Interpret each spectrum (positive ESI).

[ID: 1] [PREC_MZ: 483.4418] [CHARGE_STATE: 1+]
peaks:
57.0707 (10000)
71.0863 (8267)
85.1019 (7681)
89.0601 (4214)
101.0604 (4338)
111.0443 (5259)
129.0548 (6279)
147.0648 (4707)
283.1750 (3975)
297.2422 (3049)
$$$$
Likely formula C30H58O4 ([M+H]+, ion C30H59O4+). Likely class: Fatty Acyls. Confidence 0.95. Elutes at 82 s.
Candidates for C30H58O4 [M+H]+, with the chance of each: bis(10-methylundecyl) hexanedioate, CC(C)CCCCCCCCCOC(=O)CCCCC(=O)OCCCCCCCCCC(C)C 24% | didodecyl hexanedioate, CCCCCCCCCCCCOC(=O)CCCCC(=O)OCCCCCCCCCCCC 9% | bis(2-ethyldecyl) hexanedioate, CCCCCCCCC(CC)COC(=O)CCCCC(=O)OCC(CC)CCCCCCCC 5% | bis(2-butyloctyl) hexanedioate, CCCCCCC(CCCC)COC(=O)CCCCC(=O)OCC(CCCC)CCCCCC 4% | not listed 58%
Peaks: 57.0707: C4H9+ | 71.0863: C5H11+ | 85.1019: C6H13+ | 101.0604: C5H9O2+ | 111.0443: C6H7O2+ | 129.0548: C6H9O3+ | 297.2422: C18H33O3+

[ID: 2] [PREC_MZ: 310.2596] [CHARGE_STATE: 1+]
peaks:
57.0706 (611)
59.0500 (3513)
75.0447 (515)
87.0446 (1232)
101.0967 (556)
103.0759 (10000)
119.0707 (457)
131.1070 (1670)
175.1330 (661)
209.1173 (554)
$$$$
Likely formula C15H32O5 ([M+NH4]+, ion C15H36NO5+). Likely class: Organooxygen compounds. Confidence 0.97. Elutes at 83 s.
Candidates for C15H32O5 [M+NH4]+, with the chance of each: CCCCOCCOCCOCOCCOCCCC (in silico) 19% | not listed 81%
Peaks: 57.0706: C4H9+ | 59.0500: C3H7O+ | 75.0447: C3H7O2+ | 87.0446: C4H7O2+ | 101.0967: C6H13O+ | 103.0759: C5H11O2+ | 119.0707: C5H11O3+ | 131.1070: C7H15O2+

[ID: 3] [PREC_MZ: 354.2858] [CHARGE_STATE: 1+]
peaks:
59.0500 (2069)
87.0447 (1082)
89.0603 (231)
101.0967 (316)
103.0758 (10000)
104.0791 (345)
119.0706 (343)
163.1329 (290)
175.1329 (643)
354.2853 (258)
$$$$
Likely formula C17H36O6 ([M+NH4]+, ion C17H40NO6+). Likely class: Organooxygen compounds. Confidence 0.95. Elutes at 88 s.
Candidates for C17H36O6 [M+NH4]+, with the chance of each: CCCCOCCOCCOCOCCOCCOCCCC 42% | not listed 58%
Peaks: 59.0500: C3H7O+ | 87.0447: C4H7O2+ | 103.0758: C5H11O2+ | 175.1329: C9H19O3+ | 354.2853: C17H40NO6+ (precursor)

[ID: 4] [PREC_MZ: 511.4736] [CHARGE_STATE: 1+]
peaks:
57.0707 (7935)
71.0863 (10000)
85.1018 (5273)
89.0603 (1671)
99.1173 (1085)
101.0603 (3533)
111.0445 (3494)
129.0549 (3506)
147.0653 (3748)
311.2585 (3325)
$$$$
Composition C32H63O4+; not identified further. Likely class: Fatty Acyls. Confidence 0.98. Elutes at 88 s.
Peaks: 57.0707: C4H9+ | 71.0863: C5H11+ | 85.1018: C6H13+ | 99.1173: C7H15+ | 101.0603: C5H9O2+ | 111.0445: C6H7O2+ | 129.0549: C6H9O3+ | 147.0653: C6H11O4+ | 311.2585: C19H35O3+

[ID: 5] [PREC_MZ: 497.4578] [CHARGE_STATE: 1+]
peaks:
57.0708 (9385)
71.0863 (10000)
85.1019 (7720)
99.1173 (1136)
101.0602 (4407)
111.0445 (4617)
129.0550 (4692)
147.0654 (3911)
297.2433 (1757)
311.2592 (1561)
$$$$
Composition C31H61O4+; not identified further. Likely class: Fatty Acyls. Confidence 0.99. Elutes at 89 s.
Peaks: 57.0708: C4H9+ | 71.0863: C5H11+ | 85.1019: C6H13+ | 99.1173: C7H15+ | 101.0602: C5H9O2+ | 111.0445: C6H7O2+ | 129.0550: C6H9O3+ | 147.0654: C6H11O4+ | 297.2433: C18H33O3+ | 311.2592: C19H35O3+

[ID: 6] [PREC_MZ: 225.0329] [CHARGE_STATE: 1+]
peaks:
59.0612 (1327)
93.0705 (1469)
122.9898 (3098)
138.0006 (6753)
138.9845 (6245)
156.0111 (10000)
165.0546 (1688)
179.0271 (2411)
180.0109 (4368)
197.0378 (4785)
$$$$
Formula only (level 4): C9H8N2O3S, [M+H]+. Elutes at 89 s.
Peaks: 93.0705: C7H9+ | 138.0006: C6H4NOS+ | 156.0111: C6H6NO2S+ | 165.0546: C9H9O3+ | 179.0271: C8H7N2OS+ | 197.0378: C8H9N2O2S+

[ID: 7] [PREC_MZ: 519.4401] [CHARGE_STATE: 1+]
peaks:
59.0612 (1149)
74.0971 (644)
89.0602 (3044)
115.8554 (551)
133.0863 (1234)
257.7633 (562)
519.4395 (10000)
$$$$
Likely formula C31H60O4 ([M+Na]+, ion C31H60NaO4+). Likely class: Fatty Acyls. This ion alone may not settle the call. Confidence 0.90. Elutes at 91 s.

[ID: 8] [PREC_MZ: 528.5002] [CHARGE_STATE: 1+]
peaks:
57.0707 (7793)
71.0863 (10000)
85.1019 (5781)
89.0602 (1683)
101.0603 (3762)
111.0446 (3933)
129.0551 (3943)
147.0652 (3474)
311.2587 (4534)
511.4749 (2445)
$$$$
Likely formula C32H62O4 ([M+NH4]+, ion C32H66NO4+). Likely class: Fatty Acyls. Confidence 0.99. Elutes at 91 s.
Candidates for C32H62O4 [M+NH4]+, with the chance of each: bis(11-methyldodecyl) hexanedioate, CC(C)CCCCCCCCCCOC(=O)CCCCC(=O)OCCCCCCCCCCC(C)C 23% | ditridecyl hexanedioate, CCCCCCCCCCCCCOC(=O)CCCCC(=O)OCCCCCCCCCCCCC 6% | bis(3-butylnonyl) hexanedioate, CCCCCCC(CCCC)CCOC(=O)CCCCC(=O)OCCC(CCCC)CCCCCC 5% | not listed 66%
Peaks: 57.0707: C4H9+ | 71.0863: C5H11+ | 85.1019: C6H13+ | 101.0603: C5H9O2+ | 111.0446: C6H7O2+ | 129.0551: C6H9O3+ | 147.0652: C6H11O4+ | 511.4749: C32H63O4+

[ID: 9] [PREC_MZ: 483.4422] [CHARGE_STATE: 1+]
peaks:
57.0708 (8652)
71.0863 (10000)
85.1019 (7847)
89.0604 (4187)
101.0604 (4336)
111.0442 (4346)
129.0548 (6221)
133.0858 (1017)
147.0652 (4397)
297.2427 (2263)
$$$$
Likely formula C30H58O4 ([M+H]+, ion C30H59O4+). Likely class: Fatty Acyls. Confidence 0.96. Elutes at 92 s.
Candidates for C30H58O4 [M+H]+, with the chance of each: bis(10-methylundecyl) hexanedioate, CC(C)CCCCCCCCCOC(=O)CCCCC(=O)OCCCCCCCCCC(C)C 24% | didodecyl hexanedioate, CCCCCCCCCCCCOC(=O)CCCCC(=O)OCCCCCCCCCCCC 9% | bis(2-ethyldecyl) hexanedioate, CCCCCCCCC(CC)COC(=O)CCCCC(=O)OCC(CC)CCCCCCCC 5% | bis(2-butyloctyl) hexanedioate, CCCCCCC(CCCC)COC(=O)CCCCC(=O)OCC(CCCC)CCCCCC 4% | not listed 58%
Peaks: 57.0708: C4H9+ | 71.0863: C5H11+ | 85.1019: C6H13+ | 101.0604: C5H9O2+ | 111.0442: C6H7O2+ | 129.0548: C6H9O3+ | 147.0652: C6H11O4+ | 297.2427: C18H33O3+

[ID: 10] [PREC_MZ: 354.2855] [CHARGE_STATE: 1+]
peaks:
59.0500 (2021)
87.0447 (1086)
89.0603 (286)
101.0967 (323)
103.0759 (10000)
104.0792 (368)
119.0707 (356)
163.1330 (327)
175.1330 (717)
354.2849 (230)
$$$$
Likely formula C17H36O6 ([M+NH4]+, ion C17H40NO6+). Likely class: Organooxygen compounds. Confidence 0.95. Elutes at 97 s.
Candidates for C17H36O6 [M+NH4]+, with the chance of each: CCCCOCCOCCOCOCCOCCOCCCC 42% | not listed 58%
Peaks: 59.0500: C3H7O+ | 87.0447: C4H7O2+ | 103.0759: C5H11O2+ | 175.1330: C9H19O3+ | 354.2849: C17H40NO6+ (precursor)

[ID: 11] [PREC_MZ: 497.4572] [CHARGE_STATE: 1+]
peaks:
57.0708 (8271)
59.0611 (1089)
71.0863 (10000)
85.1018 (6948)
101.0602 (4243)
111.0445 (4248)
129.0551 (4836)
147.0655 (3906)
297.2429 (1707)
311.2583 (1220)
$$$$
Composition C31H61O4+; not identified further. Likely class: Fatty Acyls. Confidence 0.99. Elutes at 98 s.
Peaks: 57.0708: C4H9+ | 71.0863: C5H11+ | 85.1018: C6H13+ | 101.0602: C5H9O2+ | 111.0445: C6H7O2+ | 129.0551: C6H9O3+ | 147.0655: C6H11O4+ | 297.2429: C18H33O3+ | 311.2583: C19H35O3+

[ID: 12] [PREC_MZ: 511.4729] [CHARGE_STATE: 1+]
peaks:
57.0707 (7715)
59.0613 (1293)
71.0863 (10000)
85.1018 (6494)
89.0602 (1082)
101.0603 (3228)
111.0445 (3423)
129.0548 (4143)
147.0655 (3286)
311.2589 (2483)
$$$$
Composition C32H63O4+; not identified further. Likely class: Fatty Acyls. Confidence 0.99. Elutes at 98 s.
Peaks: 57.0707: C4H9+ | 71.0863: C5H11+ | 85.1018: C6H13+ | 101.0603: C5H9O2+ | 111.0445: C6H7O2+ | 129.0548: C6H9O3+ | 147.0655: C6H11O4+ | 311.2589: C19H35O3+

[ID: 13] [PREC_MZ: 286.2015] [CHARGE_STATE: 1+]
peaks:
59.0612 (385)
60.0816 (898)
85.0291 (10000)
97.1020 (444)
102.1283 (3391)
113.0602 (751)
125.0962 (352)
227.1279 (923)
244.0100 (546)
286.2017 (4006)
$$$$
acylcarnitine; CAR 8:1; C15H27NO4; [M+H]+. Elutes at 103 s.
Peaks: 60.0816: C3H10N+ | 85.0291: C4H5O2+ | 97.1020: C7H13+ | 102.1283: C6H16N+ | 113.0602: C6H9O2+ | 227.1279: C12H19O4+ | 286.2017: C15H28NO4+ (precursor)

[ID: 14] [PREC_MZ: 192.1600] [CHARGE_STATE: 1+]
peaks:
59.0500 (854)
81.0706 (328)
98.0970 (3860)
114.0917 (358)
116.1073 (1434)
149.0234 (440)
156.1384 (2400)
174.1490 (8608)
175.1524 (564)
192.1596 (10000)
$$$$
Level 2: Triisopropanolamine | C9H21NO3 | [M+H]+ | CC(O)CN(CC(C)O)CC(C)O. Elutes at 107 s.
Peaks: 59.0500: C3H7O+ | 81.0706: C6H9+ | 98.0970: C6H12N+ | 114.0917: C6H12NO+ | 116.1073: C6H14NO+ | 156.1384: C9H18NO+ | 174.1490: C9H20NO2+ | 192.1596: C9H22NO3+ (precursor)

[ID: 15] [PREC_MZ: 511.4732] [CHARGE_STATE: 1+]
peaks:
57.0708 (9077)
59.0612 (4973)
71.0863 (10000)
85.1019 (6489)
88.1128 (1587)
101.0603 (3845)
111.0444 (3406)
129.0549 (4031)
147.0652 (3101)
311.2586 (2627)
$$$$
Composition C32H63O4+; not identified further. Likely class: Fatty Acyls. Confidence 0.98. Elutes at 108 s.
Peaks: 57.0708: C4H9+ | 71.0863: C5H11+ | 85.1019: C6H13+ | 101.0603: C5H9O2+ | 111.0444: C6H7O2+ | 129.0549: C6H9O3+ | 147.0652: C6H11O4+ | 311.2586: C19H35O3+

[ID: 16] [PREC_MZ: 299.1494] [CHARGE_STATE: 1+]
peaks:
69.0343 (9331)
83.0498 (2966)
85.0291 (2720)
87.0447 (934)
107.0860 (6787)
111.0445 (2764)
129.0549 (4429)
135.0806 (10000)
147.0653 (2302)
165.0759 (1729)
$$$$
Likely formula C15H22O6 ([M+H]+, ion C15H23O6+). Confidence 0.98. Elutes at 108 s.
Candidates for C15H22O6 [M+H]+, with the chance of each: Cc1ccc(C2OCC(O)C(C(O)C(O)CO)O2)cc1C 14% | Cc1ccc(C2OC(CO)C(O)C(C(O)CO)O2)cc1C 11% | Cc1ccc(C2OCC(O)C(C(O)C(O)CO)O2)c(C)c1 5% | not listed 70%
Peaks: 69.0343: C4H5O+ | 83.0498: C5H7O+ | 85.0291: C4H5O2+ | 87.0447: C4H7O2+ | 107.0860: C8H11+ | 111.0445: C6H7O2+ | 129.0549: C6H9O3+ | 135.0806: C9H11O+ | 147.0653: C6H11O4+ | 165.0759: C6H13O5+

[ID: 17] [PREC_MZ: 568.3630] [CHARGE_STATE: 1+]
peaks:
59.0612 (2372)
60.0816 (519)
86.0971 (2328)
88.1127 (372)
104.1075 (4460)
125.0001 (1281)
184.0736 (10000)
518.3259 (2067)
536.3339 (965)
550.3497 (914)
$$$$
Likely formula C27H54NO9P ([M+H]+, ion C27H55NO9P+). Likely class: Glycerophospholipids. Confidence 0.99. Elutes at 109 s.
Candidates for C27H54NO9P [M+H]+, with the chance of each: COC(=O)CCCCCCCCCCCCCCCCC(=O)OCC(O)COP(=O)([O-])OCC[N+](C)(C)C (in silico) 14% | not listed 86%
Peaks: 60.0816: C3H10N+ | 86.0971: C5H12N+ | 104.1075: C5H14NO+ | 125.0001: C2H6O4P+ | 518.3259: C26H49NO7P+ | 536.3339: C26H51NO8P+ | 550.3497: C27H53NO8P+

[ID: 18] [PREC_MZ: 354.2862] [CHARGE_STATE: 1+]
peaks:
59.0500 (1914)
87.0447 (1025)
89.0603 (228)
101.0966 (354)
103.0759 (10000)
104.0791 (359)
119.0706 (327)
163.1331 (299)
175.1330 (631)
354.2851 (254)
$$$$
Likely formula C17H36O6 ([M+NH4]+, ion C17H40NO6+). Likely class: Organooxygen compounds. Confidence 0.95. Elutes at 114 s.
Candidates for C17H36O6 [M+NH4]+, with the chance of each: CCCCOCCOCCOCOCCOCCOCCCC 42% | not listed 58%
Peaks: 59.0500: C3H7O+ | 87.0447: C4H7O2+ | 103.0759: C5H11O2+ | 175.1330: C9H19O3+ | 354.2851: C17H40NO6+ (precursor)

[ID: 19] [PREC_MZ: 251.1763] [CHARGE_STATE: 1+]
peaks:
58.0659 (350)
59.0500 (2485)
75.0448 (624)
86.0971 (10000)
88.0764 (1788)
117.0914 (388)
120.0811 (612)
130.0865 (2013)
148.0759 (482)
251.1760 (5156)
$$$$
Level 2: Lidocaine-N-Oxide | C14H22N2O2 | [M+H]+ | [N+]([O-])(CC)(CC)CC(=O)Nc1c(C)cccc1C. (Organic acids and derivatives / Carboxylic acids and derivatives). Elutes at 116 s.
Peaks: 58.0659: C3H8N+ | 86.0971: C5H12N+ | 88.0764: C4H10NO+ from *[N+]([O-])(CC)CC | 120.0811: C8H10N+ from *Nc1c(C)cccc1C | 130.0865: C6H12NO2+ from *C(=O)C[N+]([O-])(CC)CC | 148.0759: C9H10NO+ from *C(=O)Nc1c(C)cccc1C | 251.1760: C14H23N2O2+ (precursor)

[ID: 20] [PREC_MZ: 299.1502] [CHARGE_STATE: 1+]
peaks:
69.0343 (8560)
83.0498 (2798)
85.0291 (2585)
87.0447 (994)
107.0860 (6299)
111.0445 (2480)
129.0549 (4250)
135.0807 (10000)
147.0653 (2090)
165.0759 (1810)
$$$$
Likely formula C15H22O6 ([M+H]+, ion C15H23O6+). Confidence 0.98. Elutes at 117 s.
Candidates for C15H22O6 [M+H]+, with the chance of each: Cc1ccc(C2OCC(O)C(C(O)C(O)CO)O2)cc1C 14% | Cc1ccc(C2OC(CO)C(O)C(C(O)CO)O2)cc1C 11% | Cc1ccc(C2OCC(O)C(C(O)C(O)CO)O2)c(C)c1 5% | not listed 70%
Peaks: 69.0343: C4H5O+ | 83.0498: C5H7O+ | 85.0291: C4H5O2+ | 87.0447: C4H7O2+ | 107.0860: C8H11+ | 111.0445: C6H7O2+ | 129.0549: C6H9O3+ | 135.0807: C9H11O+ | 147.0653: C6H11O4+ | 165.0759: C6H13O5+

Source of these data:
Species: Homo sapiens
Acquired on: Q-Exactive
Preparation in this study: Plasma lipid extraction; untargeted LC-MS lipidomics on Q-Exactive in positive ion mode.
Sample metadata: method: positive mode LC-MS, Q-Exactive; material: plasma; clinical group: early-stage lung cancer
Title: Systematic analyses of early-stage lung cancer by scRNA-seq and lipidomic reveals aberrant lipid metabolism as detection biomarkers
